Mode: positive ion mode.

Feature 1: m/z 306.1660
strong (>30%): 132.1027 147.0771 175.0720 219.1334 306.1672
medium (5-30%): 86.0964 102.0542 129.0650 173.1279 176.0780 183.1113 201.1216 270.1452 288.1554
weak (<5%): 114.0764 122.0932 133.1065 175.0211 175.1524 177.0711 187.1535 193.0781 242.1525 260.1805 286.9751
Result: Ion C12H24N3O6+, likely [M+H]+ of C12H23N3O6; structure open. Elutes at 50 s.
Chance of each structure for C12H23N3O6 [M+H]+: Ser-Ser-Leu, CC(C)CC(NC(=O)C(CO)NC(=O)C(N)CO)C(=O)O (30%) | Ser-Ser-Ile, CCC(C)C(NC(=O)C(CO)NC(=O)C(N)CO)C(=O)O (11%) | none of these (59%)
Assigned peaks: 306.1672 C12H24N3O6+ (precursor) | 288.1554 C12H22N3O5+ | 270.1452 C12H20N3O4+ | 219.1334 C9H19N2O4+ | 201.1216 C9H17N2O3+ | 183.1113 C9H15N2O2+ | 175.0720 C6H11N2O4+ | 173.1279 C8H17N2O2+ | 147.0771 C5H11N2O3+ | 132.1027 C6H14NO2+ | 129.0650 C5H9N2O2+ | 102.0542 C4H8NO2+ | 86.0964 C5H12N+

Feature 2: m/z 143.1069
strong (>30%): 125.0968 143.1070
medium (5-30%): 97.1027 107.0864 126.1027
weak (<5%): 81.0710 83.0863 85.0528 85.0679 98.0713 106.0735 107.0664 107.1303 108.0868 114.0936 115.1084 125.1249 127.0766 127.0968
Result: Ion C8H15O2+, likely [M+H]+ of C8H14O2; structure open. Class: Lactones. Elutes at 84 s.
Chance of each structure for C8H14O2 [M+H]+: CCCC1CCCC(=O)O1 (24%) | gamma-Octanolactone, CCCCC1CCC(=O)O1 (12%) | none of these (64%)
Assigned peaks: 143.1070 C8H15O2+ (precursor) | 127.0766 C7H11O2+ | 125.0968 C8H13O+ | 107.0864 C8H11+ | 97.1027 C7H13+ | 83.0863 C6H11+ | 81.0710 C6H9+

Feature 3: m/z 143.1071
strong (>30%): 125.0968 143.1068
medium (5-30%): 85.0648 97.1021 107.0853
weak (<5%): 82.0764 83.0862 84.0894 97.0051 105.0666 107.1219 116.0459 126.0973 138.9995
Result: Ion C8H15O2+, likely [M+H]+ of C8H14O2; structure open. Class: Lactones. Elutes at 87 s.
Chance of each structure for C8H14O2 [M+H]+: CCCC1CCCC(=O)O1 (24%) | gamma-Octanolactone, CCCCC1CCC(=O)O1 (12%) | none of these (64%)
Assigned peaks: 143.1068 C8H15O2+ (precursor) | 125.0968 C8H13O+ | 107.0853 C8H11+ | 97.1021 C7H13+ | 85.0648 C5H9O+ | 83.0862 C6H11+

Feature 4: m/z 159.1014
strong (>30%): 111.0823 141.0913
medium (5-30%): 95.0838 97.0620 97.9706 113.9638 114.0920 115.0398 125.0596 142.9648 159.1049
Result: Ion C8H15O3+, likely [M+H]+ of C8H14O3; structure open. Elutes at 88 s.
Assigned peaks: 141.0913 C8H13O2+ | 125.0596 C7H9O2+ | 115.0398 C5H7O3+ | 111.0823 C7H11O+ | 95.0838 C7H11+

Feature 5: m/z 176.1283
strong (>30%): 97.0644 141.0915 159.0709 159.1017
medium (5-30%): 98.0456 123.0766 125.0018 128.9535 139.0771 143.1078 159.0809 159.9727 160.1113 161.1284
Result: Ion formula C8H18NO3+; adduct and structure open. Elutes at 100 s.
Assigned peaks: 159.1017 C8H15O3+ | 141.0915 C8H13O2+ | 97.0644 C6H9O+

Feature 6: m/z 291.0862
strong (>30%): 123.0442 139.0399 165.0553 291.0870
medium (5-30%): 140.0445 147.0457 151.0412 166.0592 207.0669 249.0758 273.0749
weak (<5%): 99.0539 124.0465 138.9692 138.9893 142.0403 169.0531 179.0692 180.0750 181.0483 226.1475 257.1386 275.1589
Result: Tentative: epicatechin (C15H14O6, [M+H]+), Oc1cc(O)cc2c1CC(O)C(c1ccc(O)c(O)c1)O2, or a close isomer. The spectrum does not separate it from 3`,4,4`,5,7-Pentahydroxyflavan (Oc1cc(O)c2c(c1)OC(c1ccc(O)c(O)c1)CC2O). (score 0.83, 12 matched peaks). Elutes at 123 s.
Assigned peaks: 291.0870 C15H15O6+ (precursor) | 273.0749 C15H13O5+ | 249.0758 C13H13O5+ | 207.0669 C11H11O4+ | 181.0483 C9H9O4+ | 179.0692 C10H11O3+ | 165.0553 C9H9O3+ | 147.0457 C9H7O2+ | 139.0399 C7H7O3+ | 123.0442 C7H7O2+

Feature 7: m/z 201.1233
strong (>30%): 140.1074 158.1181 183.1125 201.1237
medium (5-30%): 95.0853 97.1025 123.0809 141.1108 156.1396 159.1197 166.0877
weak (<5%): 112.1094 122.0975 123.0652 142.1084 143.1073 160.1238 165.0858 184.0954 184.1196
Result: Ion formula C9H17N2O3+; adduct and structure open. Elutes at 129 s.
Assigned peaks: 201.1237 C9H17N2O3+ (precursor) | 184.0954 C9H14NO3+ | 183.1125 C9H15N2O2+ | 166.0877 C9H12NO2+ | 158.1181 C8H16NO2+ | 140.1074 C8H14NO+ | 123.0809 C8H11O+ | 122.0975 C8H12N+ | 97.1025 C7H13+ | 95.0853 C7H11+

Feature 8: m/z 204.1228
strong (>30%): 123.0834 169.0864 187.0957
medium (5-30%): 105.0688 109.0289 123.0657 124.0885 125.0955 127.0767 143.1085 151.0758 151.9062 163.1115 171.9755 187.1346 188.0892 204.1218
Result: Ion formula C9H18NO4+; adduct and structure open. Elutes at 134 s.
Assigned peaks: 204.1218 C9H18NO4+ (precursor) | 187.0957 C9H15O4+ | 169.0864 C9H13O3+ | 151.0758 C9H11O2+ | 143.1085 C8H15O2+ | 127.0767 C7H11O2+ | 125.0955 C8H13O+ | 123.0657 C4H11O4+ | 109.0289 C6H5O2+ | 105.0688 C8H9+

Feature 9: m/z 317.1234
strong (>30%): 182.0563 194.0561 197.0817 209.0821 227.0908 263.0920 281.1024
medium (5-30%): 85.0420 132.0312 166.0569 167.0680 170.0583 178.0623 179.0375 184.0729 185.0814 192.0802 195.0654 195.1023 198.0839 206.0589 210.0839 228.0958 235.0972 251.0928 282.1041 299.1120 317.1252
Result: Ion formula C14H21O8+; adduct and structure open. Possibly formed in the source. Elutes at 137 s.
Assigned peaks: 317.1252 C14H21O8+ (precursor) | 299.1120 C14H19O7+ | 281.1024 C14H17O6+ | 263.0920 C14H15O5+ | 251.0928 C13H15O5+ | 235.0972 C13H15O4+ | 227.0908 C11H15O5+ | 209.0821 C11H13O4+ | 197.0817 C10H13O4+ | 195.1023 C11H15O3+ | 195.0654 C10H11O4+ | 185.0814 C9H13O4+

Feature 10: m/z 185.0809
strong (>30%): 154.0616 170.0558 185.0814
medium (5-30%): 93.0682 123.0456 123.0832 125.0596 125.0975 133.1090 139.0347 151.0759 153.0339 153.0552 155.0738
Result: Ion C9H13O4+, likely [M+H]+ of C9H12O4; structure open. Elutes at 137 s.
Chance of each structure for C9H12O4 [M+H]+: 3,4,5-Trimethoxyphenol, COc1cc(O)cc(OC)c1OC (44%) | 2,4,5-trimethoxyphenol, COc1cc(OC)c(OC)cc1O (5%) | 2,3,5-trimethoxyphenol, COc1cc(O)c(OC)c(OC)c1 (4%) | none of these (47%)
Assigned peaks: 185.0814 C9H13O4+ (precursor) | 153.0552 C8H9O3+ | 125.0596 C7H9O2+ | 123.0456 C7H7O2+ | 93.0682 C7H9+

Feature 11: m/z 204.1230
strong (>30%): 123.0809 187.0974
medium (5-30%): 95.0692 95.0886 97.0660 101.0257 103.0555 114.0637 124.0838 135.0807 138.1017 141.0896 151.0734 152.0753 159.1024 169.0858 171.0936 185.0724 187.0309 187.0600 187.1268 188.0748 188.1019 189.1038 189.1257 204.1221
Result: Ion C9H18NO4+, likely [M+NH4]+ of C9H14O4; structure open. Elutes at 146 s.
Chance of each structure for C9H14O4 [M+NH4]+: 5-(2-Methylpropyl)tetrahydro-2-oxo-3-furancarboxylic acid, CC(C)CC1CC(C(=O)O)C(=O)O1 (12%) | 5-Butyltetrahydro-2-oxo-3-furancarboxylic acid, CCCCC1CC(C(=O)O)C(=O)O1 (5%) | 3-(Carboxymethyl)-2,2-dimethylcyclobutanecarboxylic acid, CC1(C)C(CC(=O)O)CC1C(=O)O (3%) | 4-butyl-5-oxooxolane-2-carboxylic acid, CCCCC1CC(C(=O)O)OC1=O (3%) | none of these (77%)
Assigned peaks: 204.1221 C9H18NO4+ (precursor) | 187.0974 C9H15O4+ | 169.0858 C9H13O3+ | 159.1024 C8H15O3+ | 141.0896 C8H13O2+ | 123.0809 C8H11O+ | 103.0555 C8H7+ | 97.0660 C6H9O+

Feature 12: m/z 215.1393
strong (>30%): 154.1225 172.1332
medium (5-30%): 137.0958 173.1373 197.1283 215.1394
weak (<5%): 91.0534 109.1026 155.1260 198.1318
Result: Ion formula C10H19N2O3+; adduct and structure open. Elutes at 155 s.
Assigned peaks: 215.1394 C10H19N2O3+ (precursor) | 197.1283 C10H17N2O2+ | 172.1332 C9H18NO2+ | 154.1225 C9H16NO+ | 137.0958 C9H13O+

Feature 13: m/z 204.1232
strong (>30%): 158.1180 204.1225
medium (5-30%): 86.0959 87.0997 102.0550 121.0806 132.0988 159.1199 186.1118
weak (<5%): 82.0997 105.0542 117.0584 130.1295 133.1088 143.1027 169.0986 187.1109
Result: Ion formula C9H18NO4+; adduct and structure open. Elutes at 157 s.
Assigned peaks: 204.1225 C9H18NO4+ (precursor) | 186.1118 C9H16NO3+ | 158.1180 C8H16NO2+ | 102.0550 C4H8NO2+ | 86.0959 C5H12N+

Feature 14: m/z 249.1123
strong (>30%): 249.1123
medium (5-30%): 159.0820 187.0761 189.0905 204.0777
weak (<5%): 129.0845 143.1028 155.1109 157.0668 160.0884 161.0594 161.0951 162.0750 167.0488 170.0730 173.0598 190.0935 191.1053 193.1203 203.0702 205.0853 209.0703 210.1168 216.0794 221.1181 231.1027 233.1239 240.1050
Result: Ion formula C14H17O4+; adduct and structure open. Elutes at 164 s.
Assigned peaks: 249.1123 C14H17O4+ (precursor) | 231.1027 C14H15O3+ | 221.1181 C13H17O3+ | 205.0853 C12H13O3+ | 203.0702 C12H11O3+ | 193.1203 C12H17O2+ | 191.1053 C12H15O2+ | 189.0905 C12H13O2+ | 187.0761 C12H11O2+ | 173.0598 C11H9O2+ | 167.0488 C12H7O+ | 161.0951 C11H13O+ | 161.0594 C10H9O2+ | 159.0820 C11H11O+

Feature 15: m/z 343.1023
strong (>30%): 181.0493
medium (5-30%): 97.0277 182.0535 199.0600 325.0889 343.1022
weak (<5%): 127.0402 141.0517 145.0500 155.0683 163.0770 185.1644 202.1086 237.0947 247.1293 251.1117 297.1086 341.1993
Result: Ion formula C15H19O9+; adduct and structure open. Elutes at 174 s.
Assigned peaks: 343.1022 C15H19O9+ (precursor) | 325.0889 C15H17O8+ | 199.0600 C9H11O5+ | 181.0493 C9H9O4+ | 145.0500 C6H9O4+ | 97.0277 C5H5O2+

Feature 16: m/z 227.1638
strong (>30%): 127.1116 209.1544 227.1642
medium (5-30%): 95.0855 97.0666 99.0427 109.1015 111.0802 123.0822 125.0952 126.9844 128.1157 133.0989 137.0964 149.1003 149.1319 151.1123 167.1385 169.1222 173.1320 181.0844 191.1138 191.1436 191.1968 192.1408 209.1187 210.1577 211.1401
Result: Ion formula C13H23O3+; adduct and structure open. Elutes at 175 s.
Assigned peaks: 227.1642 C13H23O3+ (precursor) | 209.1544 C13H21O2+ | 191.1436 C13H19O+ | 173.1320 C13H17+ | 169.1222 C10H17O2+ | 151.1123 C10H15O+ | 149.1319 C11H17+ | 137.0964 C9H13O+ | 127.1116 C8H15O+ | 125.0952 C8H13O+ | 123.0822 C8H11O+ | 111.0802 C7H11O+ | 109.1015 C8H13+ | 99.0427 C5H7O2+ | 97.0666 C6H9O+ | 95.0855 C7H11+

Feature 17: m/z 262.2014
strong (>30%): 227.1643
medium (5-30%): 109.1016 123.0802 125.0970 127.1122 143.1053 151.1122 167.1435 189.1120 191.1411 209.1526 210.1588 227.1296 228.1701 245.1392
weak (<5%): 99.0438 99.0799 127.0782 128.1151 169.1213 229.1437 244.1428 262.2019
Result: Ion C13H28NO4+, likely [M+NH4]+ of C13H24O4; structure open. Elutes at 176 s.
Assigned peaks: 262.2019 C13H28NO4+ (precursor) | 227.1643 C13H23O3+ | 209.1526 C13H21O2+ | 191.1411 C13H19O+ | 189.1120 C9H17O4+ | 167.1435 C11H19O+ | 151.1122 C10H15O+ | 143.1053 C8H15O2+ | 127.1122 C8H15O+ | 125.0970 C8H13O+ | 123.0802 C8H11O+ | 109.1016 C8H13+ | 99.0799 C6H11O+ | 99.0438 C5H7O2+

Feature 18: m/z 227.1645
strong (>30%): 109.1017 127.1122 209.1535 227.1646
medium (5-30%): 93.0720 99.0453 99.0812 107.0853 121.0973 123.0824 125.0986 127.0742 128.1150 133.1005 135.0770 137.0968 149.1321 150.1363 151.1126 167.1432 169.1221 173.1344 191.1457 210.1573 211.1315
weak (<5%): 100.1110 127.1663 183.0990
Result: Ion formula C13H23O3+; adduct and structure open. Elutes at 176 s.
Assigned peaks: 227.1646 C13H23O3+ (precursor) | 211.1315 C12H19O3+ | 209.1535 C13H21O2+ | 173.1344 C13H17+ | 169.1221 C10H17O2+ | 167.1432 C11H19O+ | 151.1126 C10H15O+ | 149.1321 C11H17+ | 137.0968 C9H13O+ | 133.1005 C10H13+ | 127.1122 C8H15O+ | 127.0742 C7H11O2+ | 123.0824 C8H11O+ | 109.1017 C8H13+ | 107.0853 C8H11+ | 99.0812 C6H11O+ | 99.0453 C5H7O2+

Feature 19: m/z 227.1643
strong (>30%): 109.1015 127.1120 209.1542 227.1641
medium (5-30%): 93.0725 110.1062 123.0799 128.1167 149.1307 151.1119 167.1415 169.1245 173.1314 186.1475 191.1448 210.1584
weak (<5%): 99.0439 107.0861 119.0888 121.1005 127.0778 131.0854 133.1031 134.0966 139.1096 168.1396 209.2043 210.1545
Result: Ion formula C13H23O3+; adduct and structure open. Elutes at 178 s.
Assigned peaks: 227.1641 C13H23O3+ (precursor) | 209.1542 C13H21O2+ | 191.1448 C13H19O+ | 173.1314 C13H17+ | 167.1415 C11H19O+ | 151.1119 C10H15O+ | 149.1307 C11H17+ | 133.1031 C10H13+ | 131.0854 C10H11+ | 127.1120 C8H15O+ | 123.0799 C8H11O+ | 121.1005 C9H13+ | 109.1015 C8H13+ | 107.0861 C8H11+ | 99.0439 C5H7O2+

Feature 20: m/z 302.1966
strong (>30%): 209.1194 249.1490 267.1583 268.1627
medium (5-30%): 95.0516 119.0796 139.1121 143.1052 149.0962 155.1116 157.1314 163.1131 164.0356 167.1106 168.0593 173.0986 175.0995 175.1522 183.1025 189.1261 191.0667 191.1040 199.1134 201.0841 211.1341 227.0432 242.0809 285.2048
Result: Ion formula C15H28NO5+; adduct and structure open. Elutes at 191 s.
Assigned peaks: 267.1583 C15H23O4+ | 249.1490 C15H21O3+ | 211.1341 C12H19O3+ | 209.1194 C12H17O3+ | 199.1134 C14H15O+ | 189.1261 C13H17O+ | 183.1025 C10H15O3+ | 163.1131 C11H15O+ | 149.0962 C10H13O+ | 143.1052 C8H15O2+ | 139.1121 C9H15O+

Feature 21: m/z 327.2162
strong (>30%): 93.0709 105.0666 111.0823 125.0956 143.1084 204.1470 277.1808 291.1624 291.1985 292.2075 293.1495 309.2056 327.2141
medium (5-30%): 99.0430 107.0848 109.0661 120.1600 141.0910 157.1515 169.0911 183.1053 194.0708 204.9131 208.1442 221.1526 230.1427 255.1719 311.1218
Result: Tentative composition C18H31O5+. Elutes at 203 s.
Assigned peaks: 327.2141 C18H31O5+ (precursor) | 309.2056 C18H29O4+ | 291.1985 C18H27O3+ | 277.1808 C17H25O3+ | 255.1719 C18H23O+ | 221.1526 C14H21O2+ | 143.1084 C8H15O2+ | 141.0910 C8H13O2+ | 125.0956 C8H13O+ | 111.0823 C7H11O+ | 109.0661 C7H9O+ | 107.0848 C8H11+ | 99.0430 C5H7O2+ | 93.0709 C7H9+

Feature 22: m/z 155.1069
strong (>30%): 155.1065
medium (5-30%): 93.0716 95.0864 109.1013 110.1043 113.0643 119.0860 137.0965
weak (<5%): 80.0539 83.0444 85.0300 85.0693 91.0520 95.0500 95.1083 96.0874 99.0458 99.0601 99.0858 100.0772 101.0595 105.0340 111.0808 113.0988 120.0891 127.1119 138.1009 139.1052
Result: Ion formula C9H15O2+; adduct and structure open. Elutes at 213 s.
Assigned peaks: 155.1065 C9H15O2+ (precursor) | 137.0965 C9H13O+ | 127.1119 C8H15O+ | 119.0860 C9H11+ | 111.0808 C7H11O+ | 109.1013 C8H13+ | 101.0595 C5H9O2+ | 99.0458 C5H7O2+ | 95.0864 C7H11+ | 95.0500 C6H7O+ | 93.0716 C7H9+ | 85.0300 C4H5O2+

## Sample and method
Organism: Homo sapiens
MS platform: maXis
Method: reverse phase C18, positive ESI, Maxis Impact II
Material: skin swab, chest
Time: Week 11
Clinical group: healthy
Dataset: Lululemon clothes study
Keywords: clothes, beauty
MassIVE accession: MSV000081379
